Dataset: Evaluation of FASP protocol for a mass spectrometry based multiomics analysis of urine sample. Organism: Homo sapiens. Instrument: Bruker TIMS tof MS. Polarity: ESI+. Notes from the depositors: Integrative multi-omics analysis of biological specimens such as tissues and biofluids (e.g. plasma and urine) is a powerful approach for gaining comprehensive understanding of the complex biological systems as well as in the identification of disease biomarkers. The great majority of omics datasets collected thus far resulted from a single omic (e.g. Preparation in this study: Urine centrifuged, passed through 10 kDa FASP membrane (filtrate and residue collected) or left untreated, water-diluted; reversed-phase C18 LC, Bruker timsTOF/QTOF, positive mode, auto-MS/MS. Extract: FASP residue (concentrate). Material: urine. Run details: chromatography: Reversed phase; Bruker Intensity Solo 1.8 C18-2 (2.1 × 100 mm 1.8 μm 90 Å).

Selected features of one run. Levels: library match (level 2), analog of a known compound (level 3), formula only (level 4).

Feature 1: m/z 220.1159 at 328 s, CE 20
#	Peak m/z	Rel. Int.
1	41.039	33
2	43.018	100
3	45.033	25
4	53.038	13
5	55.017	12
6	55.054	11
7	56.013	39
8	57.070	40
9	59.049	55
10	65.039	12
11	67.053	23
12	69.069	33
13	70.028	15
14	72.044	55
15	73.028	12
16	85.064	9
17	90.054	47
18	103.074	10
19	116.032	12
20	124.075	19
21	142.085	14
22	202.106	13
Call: Likely formula C9H17NO5 ([M+H]+, ion C9H18NO5+). Estimated probability 0.98.
Annotated peaks: 41.039 C3H5+ | 43.018 C2H3O+ | 45.033 C2H5O+ | 53.038 C4H5+ | 55.017 C3H3O+ | 55.054 C4H7+ | 56.013 C2H2NO+ | 57.070 C4H9+ | 59.049 C3H7O+ | 65.039 C5H5+ | 67.053 C5H7+ | 69.069 C5H9+ | 70.028 C3H4NO+ | 72.044 C3H6NO+ | 73.028 C3H5O2+ | 85.064 C5H9O+ | 90.054 C3H8NO2+ | 103.074 C5H11O2+ | 116.032 C4H6NO3+ | 124.075 C7H10NO+ | 142.085 C7H12NO2+ | 202.106 C9H16NO4+
Chance of each structure for C9H17NO5 [M+H]+: pantothenic acid, CC(C)(CO)C(O)C(=O)NCCC(=O)O: 0.23 | other: 0.77

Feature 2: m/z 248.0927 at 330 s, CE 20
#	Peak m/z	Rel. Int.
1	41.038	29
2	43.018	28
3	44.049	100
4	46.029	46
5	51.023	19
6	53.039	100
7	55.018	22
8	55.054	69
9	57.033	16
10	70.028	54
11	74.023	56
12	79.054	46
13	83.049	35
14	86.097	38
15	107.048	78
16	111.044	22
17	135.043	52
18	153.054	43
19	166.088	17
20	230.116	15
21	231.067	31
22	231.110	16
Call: Ion formula probably C10H18NO4S+. Estimated probability 0.71.
Annotated peaks: 41.038 C3H5+ | 43.018 C2H3O+ | 44.049 C2H6N+ | 46.029 CH4NO+ | 51.023 C4H3+ | 53.039 C4H5+ | 55.018 C3H3O+ | 55.054 C4H7+ | 57.033 C3H5O+ | 70.028 C3H4NO+ | 74.023 C2H4NO2+ | 79.054 C6H7+ | 83.049 C5H7O+ | 107.048 C7H7O+ | 111.044 C6H7O2+ | 135.043 C8H7O2+ | 153.054 C8H9O3+ | 166.088 C6H16NO2S+ | 231.067 C10H15O4S+

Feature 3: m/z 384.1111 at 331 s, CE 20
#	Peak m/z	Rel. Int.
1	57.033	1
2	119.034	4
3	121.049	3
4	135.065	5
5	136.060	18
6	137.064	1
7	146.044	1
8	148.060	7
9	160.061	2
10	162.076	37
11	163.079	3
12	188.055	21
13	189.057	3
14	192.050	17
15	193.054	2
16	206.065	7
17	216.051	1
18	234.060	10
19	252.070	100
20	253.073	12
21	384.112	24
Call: Best structure, with high confidence: S-N6-succinyladenosine, O=C(O)CC(Nc1ncnc2c1ncn2C1OC(CO)C(O)C1O)C(=O)O (C14H17N5O8, [M+H]+). Estimated probability 0.96.
Annotated peaks: 188.055 C8H6N5O+ | 206.065 C7H12NO6+ | 234.060 C9H8N5O3+ | 384.112 C14H18N5O8+ precursor
Chance of each structure for C14H17N5O8 [M+H]+: S-N6-succinyladenosine, O=C(O)CC(Nc1ncnc2c1ncn2C1OC(CO)C(O)C1O)C(=O)O: 0.96 | other: 0.04

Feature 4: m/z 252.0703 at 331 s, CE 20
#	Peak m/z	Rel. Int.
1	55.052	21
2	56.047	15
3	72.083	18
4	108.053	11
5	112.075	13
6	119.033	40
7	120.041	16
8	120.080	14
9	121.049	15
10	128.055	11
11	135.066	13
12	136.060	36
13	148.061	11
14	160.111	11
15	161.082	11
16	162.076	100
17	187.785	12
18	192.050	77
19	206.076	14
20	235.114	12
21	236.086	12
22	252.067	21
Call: Composition C9H10N5O4+; not identified further. Estimated probability 0.94.
Annotated peaks: 112.075 C6H10NO+ | 119.033 C4H7O4+ | 135.066 C6H7N4+ | 148.061 C6H6N5+ | 162.076 C7H8N5+ | 192.050 C7H6N5O2+

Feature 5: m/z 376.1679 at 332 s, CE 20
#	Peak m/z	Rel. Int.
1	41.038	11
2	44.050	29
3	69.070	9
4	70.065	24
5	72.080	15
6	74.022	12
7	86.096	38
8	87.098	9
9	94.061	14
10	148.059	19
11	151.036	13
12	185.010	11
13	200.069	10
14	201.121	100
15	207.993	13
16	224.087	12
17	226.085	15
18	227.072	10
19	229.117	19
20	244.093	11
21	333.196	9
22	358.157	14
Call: Ion formula probably C15H26N3O8+. Estimated probability 0.57.
Annotated peaks: 41.038 C3H5+ | 44.050 C2H6N+ | 69.070 C5H9+ | 70.065 C4H8N+ | 72.080 C4H10N+ | 86.096 C5H12N+ | 148.059 C5H10NO4+ | 151.036 C6H5N3O2+• | 200.069 C12H10NO2+ | 201.121 C9H17N2O3+ | 226.085 C14H12NO2+ | 229.117 C10H17N2O4+ | 244.093 C11H16O6+• | 358.157 C15H24N3O7+
Chance of each structure for C15H25N3O8 [M+H]+: Asp-Ile-Glu, CCC(C)C(NC(=O)C(N)CC(=O)O)C(=O)NC(CCC(=O)O)C(=O)O: 0.15 | Val-Glu-Glu, CC(C)C(N)C(=O)NC(CCC(=O)O)C(=O)NC(CCC(=O)O)C(=O)O: 0.08 | Asp-Leu-Glu, CC(C)CC(NC(=O)C(N)CC(=O)O)C(=O)NC(CCC(=O)O)C(=O)O: 0.03 | other: 0.74

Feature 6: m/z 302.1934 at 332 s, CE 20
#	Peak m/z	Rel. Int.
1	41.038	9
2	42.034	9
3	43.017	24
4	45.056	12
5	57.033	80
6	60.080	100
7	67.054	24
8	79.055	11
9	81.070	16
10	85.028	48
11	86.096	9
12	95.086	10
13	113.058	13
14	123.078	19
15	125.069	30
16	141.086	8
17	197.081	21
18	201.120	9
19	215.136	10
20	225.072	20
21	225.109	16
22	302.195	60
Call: CAR 8:1;O, C15H27NO5, [M+H]+; acylcarnitine by its class-specific fragments.
Annotated peaks: 41.038 C3H5+ | 42.034 C2H4N+ | 43.017 C2H3O+ | 57.033 C3H5O+ | 60.080 C3H10N+ | 67.054 C5H7+ | 81.070 C6H9+ | 85.028 C4H5O2+ | 86.096 C5H12N+ | 95.086 C7H11+ | 302.195 C15H28NO5+ precursor

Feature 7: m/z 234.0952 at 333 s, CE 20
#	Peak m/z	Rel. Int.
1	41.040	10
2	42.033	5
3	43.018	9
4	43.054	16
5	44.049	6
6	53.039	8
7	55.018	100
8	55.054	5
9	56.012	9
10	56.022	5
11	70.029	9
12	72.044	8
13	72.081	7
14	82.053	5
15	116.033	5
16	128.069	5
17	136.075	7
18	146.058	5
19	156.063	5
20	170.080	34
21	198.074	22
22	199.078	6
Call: Likely formula C9H15NO6 ([M+H]+, ion C9H16NO6+). Class: Carboxylic acids and derivatives. Estimated probability 0.96.
Annotated peaks: 42.033 C2H4N+ | 43.018 C2H3O+ | 43.054 C3H7+ | 44.049 C2H6N+ | 53.039 C4H5+ | 55.018 C3H3O+ | 55.054 C4H7+ | 56.012 C2H2NO+ | 70.029 C3H4NO+ | 72.044 C3H6NO+ | 72.081 C4H10N+ | 116.033 C4H6NO3+ | 128.069 C6H10NO2+ | 136.075 C8H10NO+ | 170.080 C8H12NO3+ | 198.074 C9H12NO4+

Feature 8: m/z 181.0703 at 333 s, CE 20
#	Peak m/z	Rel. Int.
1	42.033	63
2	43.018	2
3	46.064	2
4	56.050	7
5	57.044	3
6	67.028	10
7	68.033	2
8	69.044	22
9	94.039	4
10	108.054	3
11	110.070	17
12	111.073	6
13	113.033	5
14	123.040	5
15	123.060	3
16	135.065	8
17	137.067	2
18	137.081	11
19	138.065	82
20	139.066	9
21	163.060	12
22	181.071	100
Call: Tentative: Theobromine (C7H8N4O2, [M+H]+), Cn1cnc2c1c(=O)[nH]c(=O)n2C, or a close isomer.
Annotated peaks: 42.033 C2H4N+ | 56.050 C3H6N+ | 67.028 C3H3N2+ | 69.044 C3H5N2+ | 94.039 C4H4N3+ | 108.054 C5H6N3+ | 110.070 C5H8N3+ | 113.033 C4H5N2O2+ | 135.065 C6H7N4+ | 137.081 C6H9N4+ | 138.065 C6H8N3O+ | 163.060 C7H7N4O+ | 181.071 C7H9N4O2+ precursor
